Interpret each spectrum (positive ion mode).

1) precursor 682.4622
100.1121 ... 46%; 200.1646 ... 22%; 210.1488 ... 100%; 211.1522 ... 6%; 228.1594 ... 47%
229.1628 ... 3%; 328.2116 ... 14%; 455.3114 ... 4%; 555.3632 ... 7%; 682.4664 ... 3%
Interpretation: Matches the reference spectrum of Enniatin A. Formula C36H63N3O9, ion [M+H]+, structure CCC(C)C1C(=O)OC(C(C)C)C(=O)N(C)C(C(C)CC)C(=O)OC(C(C)C)C(=O)N(C)C(C(C)CC)C(=O)OC(C(C)C)C(=O)N1C. Isomers are not excluded. (Organic acids and derivatives > Peptidomimetics). Observed at 8.0 min.

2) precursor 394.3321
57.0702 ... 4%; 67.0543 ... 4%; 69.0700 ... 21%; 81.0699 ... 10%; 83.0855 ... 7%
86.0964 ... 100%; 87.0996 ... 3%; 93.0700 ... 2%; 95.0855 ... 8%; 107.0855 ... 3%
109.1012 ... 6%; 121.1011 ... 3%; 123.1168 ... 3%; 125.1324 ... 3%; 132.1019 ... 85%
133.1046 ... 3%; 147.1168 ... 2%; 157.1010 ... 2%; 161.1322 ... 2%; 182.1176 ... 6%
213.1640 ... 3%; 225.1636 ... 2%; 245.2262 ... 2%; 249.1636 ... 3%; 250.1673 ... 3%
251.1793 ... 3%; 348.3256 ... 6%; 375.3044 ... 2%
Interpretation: Characteristic ions: 86.0964 leucine/isoleucine immonium. FA 18:2 amide of leucine, C24H43NO3, [M+H]+ (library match). (N-acyl amide). Observed at 8.0 min.

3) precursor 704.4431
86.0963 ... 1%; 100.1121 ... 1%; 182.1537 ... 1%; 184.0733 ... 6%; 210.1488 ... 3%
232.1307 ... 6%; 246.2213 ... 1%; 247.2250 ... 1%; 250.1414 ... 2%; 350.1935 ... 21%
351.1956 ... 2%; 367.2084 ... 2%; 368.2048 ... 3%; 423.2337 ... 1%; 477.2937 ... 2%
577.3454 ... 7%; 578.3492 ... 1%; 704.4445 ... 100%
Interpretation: Level 3: C36H63N3O9 | [M+Na]+ | Enniatin A or isomer | CCC(C)C1C(=O)OC(C(C)C)C(=O)N(C)C(C(C)CC)C(=O)OC(C(C)C)C(=O)N(C)C(C(C)CC)C(=O)OC(C(C)C)C(=O)N1C. Compound class: Organic acids and derivatives / Peptidomimetics. Observed at 8.0 min.

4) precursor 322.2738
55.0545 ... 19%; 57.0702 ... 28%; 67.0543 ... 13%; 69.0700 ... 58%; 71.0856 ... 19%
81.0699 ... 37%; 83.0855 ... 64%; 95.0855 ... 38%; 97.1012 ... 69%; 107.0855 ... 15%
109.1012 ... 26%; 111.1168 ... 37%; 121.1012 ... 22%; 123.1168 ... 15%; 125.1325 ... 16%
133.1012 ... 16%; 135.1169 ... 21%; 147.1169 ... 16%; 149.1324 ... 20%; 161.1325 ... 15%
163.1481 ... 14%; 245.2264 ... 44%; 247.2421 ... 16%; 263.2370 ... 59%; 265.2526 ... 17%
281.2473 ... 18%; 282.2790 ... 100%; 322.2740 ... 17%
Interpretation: Ion formula C20H36NO2+; adduct and structure open. Confidence 0.97. Observed at 8.1 min.

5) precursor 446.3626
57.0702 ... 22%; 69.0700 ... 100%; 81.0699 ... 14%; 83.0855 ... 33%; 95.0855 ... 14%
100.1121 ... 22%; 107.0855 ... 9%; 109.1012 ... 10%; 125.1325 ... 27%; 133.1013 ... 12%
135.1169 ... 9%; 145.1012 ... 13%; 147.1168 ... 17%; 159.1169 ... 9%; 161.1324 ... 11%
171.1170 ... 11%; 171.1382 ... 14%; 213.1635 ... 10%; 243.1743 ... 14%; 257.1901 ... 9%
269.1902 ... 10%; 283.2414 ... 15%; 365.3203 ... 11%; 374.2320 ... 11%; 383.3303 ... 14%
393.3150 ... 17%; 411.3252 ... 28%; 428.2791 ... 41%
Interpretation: Ion formula C28H48NO3+; adduct and structure open. Confidence 1.00. Observed at 8.1 min.

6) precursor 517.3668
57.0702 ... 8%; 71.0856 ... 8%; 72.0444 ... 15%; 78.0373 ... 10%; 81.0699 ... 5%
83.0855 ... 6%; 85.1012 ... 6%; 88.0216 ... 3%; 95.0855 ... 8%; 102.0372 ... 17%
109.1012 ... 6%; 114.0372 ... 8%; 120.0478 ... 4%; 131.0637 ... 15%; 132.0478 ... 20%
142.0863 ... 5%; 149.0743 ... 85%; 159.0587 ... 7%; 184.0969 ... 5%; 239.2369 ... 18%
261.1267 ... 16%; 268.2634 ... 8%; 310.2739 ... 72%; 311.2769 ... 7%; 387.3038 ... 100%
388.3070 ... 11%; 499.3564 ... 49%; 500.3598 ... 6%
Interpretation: Peaks explained: 387.3038 C21H43N2O2S+, 149.0743 C5H13N2OS+. Ion C27H53N2O5S+, likely [M+H]+ of C27H52N2O5S; structure open. Likely class: Fatty Acyls. Confidence 0.98. Observed at 8.1 min.
Possible structures for C27H52N2O5S [M+H]+ (probability): CCCCCCCCCCCCCCCC(=O)SCCNC(=O)CCNC(=O)C(O)C(C)(C)CO (in silico): 14% | CC(C)CCCCCCCCCCCCC(=O)SCCNC(=O)CCNC(=O)C(O)C(C)(C)CO (in silico): 3% | something else: 83%

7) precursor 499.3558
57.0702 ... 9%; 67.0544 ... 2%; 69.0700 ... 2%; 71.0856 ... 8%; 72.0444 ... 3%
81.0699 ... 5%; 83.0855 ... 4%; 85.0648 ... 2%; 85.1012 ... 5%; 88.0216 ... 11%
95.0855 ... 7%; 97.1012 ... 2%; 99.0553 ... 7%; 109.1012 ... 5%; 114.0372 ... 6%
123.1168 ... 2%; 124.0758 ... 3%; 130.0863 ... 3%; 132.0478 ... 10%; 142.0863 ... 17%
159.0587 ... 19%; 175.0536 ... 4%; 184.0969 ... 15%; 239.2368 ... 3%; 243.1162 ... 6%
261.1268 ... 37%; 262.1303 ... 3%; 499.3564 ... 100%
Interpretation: Best ion formula, uncertain: C27H51N2O4S+. Confidence 0.71. Observed at 8.1 min.

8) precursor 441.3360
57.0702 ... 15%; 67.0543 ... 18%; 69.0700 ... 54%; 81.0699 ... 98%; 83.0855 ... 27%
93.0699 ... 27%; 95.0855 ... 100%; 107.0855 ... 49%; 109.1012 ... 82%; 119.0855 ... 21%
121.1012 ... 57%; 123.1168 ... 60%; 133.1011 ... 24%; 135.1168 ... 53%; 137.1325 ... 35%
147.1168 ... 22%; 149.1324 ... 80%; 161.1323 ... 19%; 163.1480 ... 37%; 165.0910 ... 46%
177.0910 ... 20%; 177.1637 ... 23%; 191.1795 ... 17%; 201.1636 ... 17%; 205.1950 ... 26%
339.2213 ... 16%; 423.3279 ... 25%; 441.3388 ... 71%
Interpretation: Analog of Alpha-Boswellic acid (CC1(C)CCC2(C)CCC3(C)C(=CCC4C5(C)CCC(O)C(C)(C(=O)O)C5CCC43C)C2C1); mass difference -16.0313, -CH4. 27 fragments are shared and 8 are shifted. Formula C29H44O3, [M+H]+. Treat the relationship as a lead only. Observed at 8.1 min.

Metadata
Species: Alternaria
Acquired on: Q Exactive
Study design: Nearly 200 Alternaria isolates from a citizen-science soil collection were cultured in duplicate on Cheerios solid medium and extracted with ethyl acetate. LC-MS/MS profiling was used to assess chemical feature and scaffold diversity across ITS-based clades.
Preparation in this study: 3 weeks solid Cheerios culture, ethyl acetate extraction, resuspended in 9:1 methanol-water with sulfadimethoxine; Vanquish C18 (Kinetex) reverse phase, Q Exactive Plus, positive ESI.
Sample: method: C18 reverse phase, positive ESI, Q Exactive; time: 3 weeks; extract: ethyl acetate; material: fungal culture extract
Data set: Chemical and Genetic Fungal Diversity
Repository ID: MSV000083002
